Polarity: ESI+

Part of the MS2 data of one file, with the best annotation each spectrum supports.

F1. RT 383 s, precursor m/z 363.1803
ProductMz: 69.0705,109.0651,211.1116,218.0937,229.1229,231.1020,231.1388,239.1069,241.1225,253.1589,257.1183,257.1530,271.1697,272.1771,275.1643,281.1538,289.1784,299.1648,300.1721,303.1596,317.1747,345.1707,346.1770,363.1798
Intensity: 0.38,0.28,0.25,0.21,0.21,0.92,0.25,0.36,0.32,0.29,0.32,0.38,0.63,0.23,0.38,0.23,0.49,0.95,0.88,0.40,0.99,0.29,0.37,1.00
Likely formula C20H26O6 ([M+H]+, ion C20H27O6+). Class: Prenol lipids. Estimated probability 0.94.
Candidates for C20H26O6 [M+H]+, with the chance of each: CC(C)c1cc(O)c2c(c1O)C(O)C(=O)C1C(C)(C)CCCC21C(=O)O: 0.16; CC(C)c1cc2c(c(O)c1O)C1(C(=O)O)CCCC(C)(C)C1C1OOC21: 0.09; CC(C)C1=C(O)C2=C(C(=O)C1=O)C13CCCC(C)(C)C1C(O)C2OC3O: 0.08; CC(C)C1=C(O)C2=C(C(=O)C1=O)C13CCCC(C)(COC1O)C3CC2O: 0.07; something else: 0.60
Peak formulas, by exact mass: 69.0705 C5H9+; 109.0651 C7H9O+; 211.1116 C15H15O+ loss of C5H12O5; 218.0937 C13H14O3+•; 229.1229 C15H17O2+ loss of C5H10O4; 231.1020 C14H15O3+ loss of C6H12O3; 231.1388 C15H19O2+ loss of C5H8O4; 241.1225 C16H17O2+ loss of C4H10O4; 253.1589 C18H21O+ loss of C2H6O5; 257.1530 C17H21O2+ loss of C3H6O4; 271.1697 C18H23O2+ loss of C2H4O4; 272.1771 C18H24O2+•; 275.1643 C17H23O3+ loss of C3H4O3; 281.1538 C19H21O2+ loss of CH6O4; 299.1648 C19H23O3+ loss of CH2O2 + H2O; 300.1721 C19H24O3+•; 303.1596 C18H23O4+ loss of C2H4O2; 317.1747 C19H25O4+ loss of CH2O2; 345.1707 C20H25O5+ loss of H2O; 346.1770 C20H26O5+•; 363.1798 precursor

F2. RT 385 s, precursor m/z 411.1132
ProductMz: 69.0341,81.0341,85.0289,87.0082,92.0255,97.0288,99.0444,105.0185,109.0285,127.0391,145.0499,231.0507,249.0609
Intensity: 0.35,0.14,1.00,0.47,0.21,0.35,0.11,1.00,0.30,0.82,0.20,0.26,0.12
Ion formula probably C15H23O13+. Estimated probability 0.80.
Peak formulas, by exact mass: 69.0341 C4H5O+; 81.0341 C5H5O+; 85.0289 C4H5O2+; 87.0082 C3H3O3+; 92.0255 C6H4O+•; 97.0288 C5H5O2+; 99.0444 C5H7O2+; 105.0185 C3H5O4+; 109.0285 C6H5O2+; 127.0391 C6H7O3+; 145.0499 C6H9O4+; 231.0507 C9H11O7+ loss of C6H12O6; 249.0609 C9H13O8+ loss of C6H10O5

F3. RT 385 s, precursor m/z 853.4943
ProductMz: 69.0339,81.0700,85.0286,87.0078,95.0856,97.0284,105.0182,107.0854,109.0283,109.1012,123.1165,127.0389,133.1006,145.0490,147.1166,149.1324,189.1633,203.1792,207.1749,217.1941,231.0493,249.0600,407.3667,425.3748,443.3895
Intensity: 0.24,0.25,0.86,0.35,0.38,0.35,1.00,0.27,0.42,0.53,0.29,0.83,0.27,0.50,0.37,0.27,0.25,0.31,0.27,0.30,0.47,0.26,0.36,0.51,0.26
Ion formula C45H73O15+; adduct and structure open. Class: Prenol lipids. Estimated probability 0.98.
Peak formulas, by exact mass: 69.0339 C4H5O+; 81.0700 C6H9+; 85.0286 C4H5O2+; 87.0078 C3H3O3+; 95.0856 C7H11+; 97.0284 C5H5O2+; 105.0182 C3H5O4+; 107.0854 C8H11+; 109.0283 C6H5O2+; 109.1012 C8H13+; 123.1165 C9H15+; 127.0389 C6H7O3+; 133.1006 C10H13+; 145.0490 C6H9O4+; 147.1166 C11H15+; 149.1324 C11H17+; 189.1633 C14H21+; 203.1792 C15H23+; 207.1749 C14H23O+; 217.1941 C16H25+; 231.0493 C9H11O7+; 249.0600 C9H13O8+; 407.3667 C30H47+; 443.3895 C30H51O2+

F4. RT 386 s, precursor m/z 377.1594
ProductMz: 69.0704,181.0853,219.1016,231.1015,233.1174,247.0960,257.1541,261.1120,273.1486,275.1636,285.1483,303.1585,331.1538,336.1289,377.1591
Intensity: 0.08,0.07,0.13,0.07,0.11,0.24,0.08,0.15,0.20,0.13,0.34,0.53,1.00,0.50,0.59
Ion formula C20H25O7+; adduct and structure open. Estimated probability 1.00.
Peak formulas, by exact mass: 69.0704 C5H9+; 181.0853 C10H13O3+ loss of C10H12O4; 219.1016 C13H15O3+ loss of C7H10O4; 231.1015 C14H15O3+ loss of C6H10O4; 233.1174 C14H17O3+ loss of C6H8O4; 247.0960 C14H15O4+ loss of C6H10O3; 257.1541 C17H21O2+ loss of C3H4O5; 261.1120 C15H17O4+ loss of C5H8O3; 273.1486 C17H21O3+ loss of C3H4O4; 275.1636 C17H23O3+ loss of C3H2O4; 285.1483 C18H21O3+ loss of C2H4O4; 303.1585 C18H23O4+ loss of C2H2O3; 331.1538 C19H23O5+ loss of CH2O2; 377.1591 precursor

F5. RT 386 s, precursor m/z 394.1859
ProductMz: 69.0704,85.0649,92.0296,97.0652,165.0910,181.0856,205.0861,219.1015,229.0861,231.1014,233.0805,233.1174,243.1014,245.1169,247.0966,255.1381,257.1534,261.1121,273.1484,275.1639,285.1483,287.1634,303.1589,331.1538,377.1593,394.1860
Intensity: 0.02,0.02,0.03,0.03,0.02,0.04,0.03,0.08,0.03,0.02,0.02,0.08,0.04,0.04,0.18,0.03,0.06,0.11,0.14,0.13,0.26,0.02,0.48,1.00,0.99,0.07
Ion formula C20H28NO7+; adduct and structure open. Estimated probability 1.00.
Peak formulas, by exact mass: 181.0856 C10H13O3+; 219.1015 C13H15O3+ loss of C7H13NO4; 233.1174 C14H17O3+ loss of C6H11NO4; 243.1014 C15H15O3+ loss of C5H13NO4; 245.1169 C15H17O3+ loss of C5H11NO4; 247.0966 C14H15O4+ loss of C6H13NO3; 257.1534 C17H21O2+ loss of C3H7NO5; 261.1121 C15H17O4+ loss of C5H11NO3; 273.1484 C17H21O3+ loss of C3H7NO4; 275.1639 C17H23O3+ loss of C3H5NO4; 285.1483 C18H21O3+ loss of C2H7NO4; 303.1589 C18H23O4+ loss of C2H5NO3; 331.1538 C19H23O5+ loss of CH5NO2; 377.1593 C20H25O7+ loss of NH3; 394.1860 precursor

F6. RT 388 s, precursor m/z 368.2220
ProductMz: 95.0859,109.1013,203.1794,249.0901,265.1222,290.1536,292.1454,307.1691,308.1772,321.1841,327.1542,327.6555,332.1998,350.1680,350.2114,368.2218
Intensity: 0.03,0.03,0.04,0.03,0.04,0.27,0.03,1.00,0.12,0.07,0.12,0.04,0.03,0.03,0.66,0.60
Ion formula C23H30NO3+; adduct and structure open. Estimated probability 0.93.
Peak formulas, by exact mass: 290.1536 C20H20NO+ loss of C3H10O2; 307.1691 C21H23O2+ loss of C2H7NO; 308.1772 C21H24O2+•; 321.1841 C22H25O2+ loss of CH5NO; 350.2114 C23H28NO2+ loss of H2O; 368.2218 precursor

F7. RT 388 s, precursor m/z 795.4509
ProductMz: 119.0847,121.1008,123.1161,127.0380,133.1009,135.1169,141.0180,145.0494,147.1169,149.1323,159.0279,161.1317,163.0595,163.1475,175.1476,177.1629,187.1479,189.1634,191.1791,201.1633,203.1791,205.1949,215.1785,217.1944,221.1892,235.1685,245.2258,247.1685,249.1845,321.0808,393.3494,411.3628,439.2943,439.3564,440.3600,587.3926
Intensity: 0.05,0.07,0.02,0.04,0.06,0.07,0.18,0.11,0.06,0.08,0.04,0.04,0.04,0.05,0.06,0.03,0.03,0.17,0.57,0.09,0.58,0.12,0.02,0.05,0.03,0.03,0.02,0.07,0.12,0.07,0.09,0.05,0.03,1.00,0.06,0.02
Ion formula C42H67O14+; adduct and structure open. Class: Prenol lipids. Estimated probability 1.00.
Peak formulas, by exact mass: 119.0847 C9H11+; 121.1008 C9H13+; 133.1009 C10H13+; 135.1169 C10H15+; 141.0180 C6H5O4+; 145.0494 C6H9O4+; 147.1169 C11H15+; 149.1323 C11H17+; 161.1317 C12H17+; 163.0595 C6H11O5+; 163.1475 C12H19+; 175.1476 C13H19+; 189.1634 C14H21+; 191.1791 C14H23+; 201.1633 C15H21+; 203.1791 C15H23+; 205.1949 C15H25+; 217.1944 C16H25+; 247.1685 C16H23O2+; 249.1845 C16H25O2+; 321.0808 C12H17O10+; 411.3628 C29H47O+; 439.3564 C30H47O2+

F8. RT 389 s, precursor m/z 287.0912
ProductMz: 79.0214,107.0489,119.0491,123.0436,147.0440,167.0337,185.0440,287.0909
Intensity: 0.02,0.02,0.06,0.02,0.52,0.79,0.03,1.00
Ion formula C16H15O5+; adduct and structure open. Class: Flavonoids. Estimated probability 1.00.
Peak formulas, by exact mass: 119.0491 C8H7O+ loss of C8H8O4; 147.0440 C9H7O2+ loss of C7H8O3; 167.0337 C8H7O4+ loss of C8H8O; 185.0440 C8H9O5+ loss of C8H6; 287.0909 precursor
